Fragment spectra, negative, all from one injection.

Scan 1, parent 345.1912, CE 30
- 214.1223[180]
- 113.0603[271] [C6H9O2-]
- 87.0088[391] [C3H3O3-]
- 74.0107[180]
- 62.9342[175]
- 59.0137[1000] [C2H3O2-]
-> Ion formula C17H29O7-; adduct and structure open. Estimated probability 0.97. Retention time: 1180 s.

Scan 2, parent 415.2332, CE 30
- 129.8846[170]
- 87.0087[298] [C3H3O3-]
- 70.9611[164]
- 59.0137[1000] [C2H3O2-]
- 51.9162[179]
-> Ion formula C21H35O8-; adduct and structure open. Estimated probability 0.91. Retention time: 1180 s.

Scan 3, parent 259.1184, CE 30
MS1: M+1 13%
- 259.1190[1000] [C12H19O6- (precursor)]
- 143.0724[159]
- 121.0291[321] [C7H5O2-]
- 87.0083[781] [C3H3O3-]
- 59.0139[485] [C2H3O2-]
-> Ion formula C12H19O6-; adduct and structure open. Estimated probability 0.99. Retention time: 1180 s.

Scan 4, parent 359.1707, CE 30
- 80.0162[156]
- 73.9959[136]
- 59.0138[1000] [C2H3O2-]
- 57.0344[186] [C3H5O-]
-> Ion formula C17H27O8-; adduct and structure open. Estimated probability 0.90. Retention time: 1181 s.

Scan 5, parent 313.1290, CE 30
- 255.1960[272]
- 252.7586[239]
- 91.0220[445]
- 87.0090[273] [C3H3O3-]
- 75.8747[224]
- 59.0139[1000] [C2H3O2-]
-> Ion formula C15H21O7-; adduct and structure open. This ion alone may not settle the call. Estimated probability 0.97. Retention time: 1181 s.

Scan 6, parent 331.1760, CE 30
- 271.1194[179] [C13H19O6- (loss of C3H8O)]
- 188.9005[87]
- 147.8158[88]
- 113.0631[86]
- 87.0089[121] [C3H3O3-]
- 59.0138[1000] [C2H3O2-]
-> Ion formula C16H27O7-; adduct and structure open. Estimated probability 0.98. Retention time: 1181 s.

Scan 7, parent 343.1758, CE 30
- 261.2944[361]
- 112.9859[545]
- 59.0139[1000] [C2H3O2-]
- 57.0345[423] [C3H5O-]
-> Ion formula C17H27O7-; adduct and structure open. Estimated probability 0.95. Retention time: 1181 s.

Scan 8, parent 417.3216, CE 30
- 114.0554[93]
- 113.0608[95] [C6H9O2-]
- 87.0089[109] [C3H3O3-]
- 59.0138[1000] [C2H3O2-]
-> Ion formula C23H45O6-; adduct and structure open. Estimated probability 0.96. Retention time: 1181 s.

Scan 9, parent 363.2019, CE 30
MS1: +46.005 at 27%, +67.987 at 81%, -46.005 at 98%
- 181.1907[294]
- 99.0446[352] [C5H7O2-]
- 61.9886[324]
- 59.0139[1000] [C2H3O2-]
-> Ion formula C17H31O8-; adduct and structure open. Estimated probability 0.92. Retention time: 1181 s.

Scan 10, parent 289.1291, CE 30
- 228.9742[134]
- 204.9746[83]
- 203.9740[58]
- 186.9632[48]
- 97.0662[50] [C6H9O-]
- 68.9621[41]
- 68.0877[40]
- 60.0174[86]
- 59.0138[1000] [C2H3O2-]
- 53.0519[42]
-> Ion formula C13H21O7-; adduct and structure open. This ion alone may not settle the call. Estimated probability 0.95. Retention time: 1182 s.

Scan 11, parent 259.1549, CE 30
- 259.1532[388] [C13H23O5- (precursor)]
- 143.0726[195]
- 87.0084[1000] [C3H3O3-]
- 59.0136[422] [C2H3O2-]
-> Ion formula C13H23O5-; adduct and structure open. Estimated probability 1.00. Retention time: 1182 s.

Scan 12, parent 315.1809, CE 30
- 315.1847[247] [C16H27O6- (precursor)]
- 87.0088[233] [C3H3O3-]
- 59.0138[1000] [C2H3O2-]
-> Ion formula C16H27O6-; adduct and structure open. Estimated probability 0.99. Retention time: 1182 s.

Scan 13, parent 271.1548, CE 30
- 271.1537[470] [C14H23O5- (precursor)]
- 99.0447[517] [C5H7O2-]
- 87.0088[541] [C3H3O3-]
- 82.1187[506]
- 59.0140[1000] [C2H3O2-]
-> Ion formula C14H23O5-; adduct and structure open. Estimated probability 0.91. Retention time: 1183 s.

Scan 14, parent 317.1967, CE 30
- 257.1380[127]
- 235.9742[340]
- 234.9766[158]
- 191.9863[131]
- 113.0605[248] [C6H9O2-]
- 99.0456[226] [C5H7O2-]
- 87.0087[253] [C3H3O3-]
- 59.0137[1000] [C2H3O2-]
- 57.0346[146] [C3H5O-]
-> Ion formula C16H29O6-; adduct and structure open. Estimated probability 0.98. Retention time: 1183 s.

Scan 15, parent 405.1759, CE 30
- 314.3709[249]
- 277.7806[237]
- 73.0294[337] [C3H5O2-]
- 59.0139[1000] [C2H3O2-]
-> Ion formula C18H29O10-; adduct and structure open. Estimated probability 0.92. Retention time: 1183 s.

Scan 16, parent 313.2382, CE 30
- 313.2382[604] [C18H33O4- (precursor)]
- 255.1999[304]
- 166.1770[291]
- 91.0221[312]
- 87.0084[446] [C3H3O3-]
- 59.0140[1000] [C2H3O2-]
-> Ion formula C18H33O4-; adduct and structure open. Estimated probability 0.91. Retention time: 1183 s.

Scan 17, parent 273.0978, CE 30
- 273.1012[351]
- 213.0771[1000] [C10H13O5- (loss of C2H4O2)]
- 97.0666[268] [C6H9O-]
- 87.0090[780] [C3H3O3-]
- 59.0140[916] [C2H3O2-]
-> Ion formula C12H17O7-; adduct and structure open. Estimated probability 0.98. Retention time: 1183 s.

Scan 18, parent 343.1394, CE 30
- 209.8265[215]
- 183.1028[225] [C10H15O3-]
- 101.8996[205]
- 59.0139[1000] [C2H3O2-]
-> Ion formula C16H23O8-; adduct and structure open. Estimated probability 0.94. Retention time: 1184 s.

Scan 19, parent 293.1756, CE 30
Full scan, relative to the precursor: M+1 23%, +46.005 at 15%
- 293.1772[652] [C17H25O4- (precursor)]
- 249.1865[450] [C16H25O2- (loss of CO2)]
- 193.1600[1000] [C13H21O-]
- 141.0188[209] [C6H5O4-]
- 87.0199[183]
- 61.9883[226]
-> Ion formula C17H25O4-; adduct and structure open. Estimated probability 0.99. Retention time: 1185 s.

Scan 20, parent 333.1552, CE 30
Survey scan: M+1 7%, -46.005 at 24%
- 333.1507[259]
- 160.0029[221]
- 113.0612[277] [C6H9O2-]
- 87.0088[394] [C3H3O3-]
- 83.0920[220]
- 59.0139[1000] [C2H3O2-]
-> Best ion formula, uncertain: C15H25O8-. Estimated probability 0.85. Retention time: 1185 s.

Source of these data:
Organism: Caenorhabditis elegans
Instrument: Thermo Orbitrap ID-X Tribrid
Method: negative mode lipidomics, C18
Medium: NGM plates with OP50, 51 mM NaCl
Time: day 1 adult
Material: whole worms (day 1 adults)
Genotype: osm-8(dr170) mutant
Run details: sample source: C.Elegans tissue
Project: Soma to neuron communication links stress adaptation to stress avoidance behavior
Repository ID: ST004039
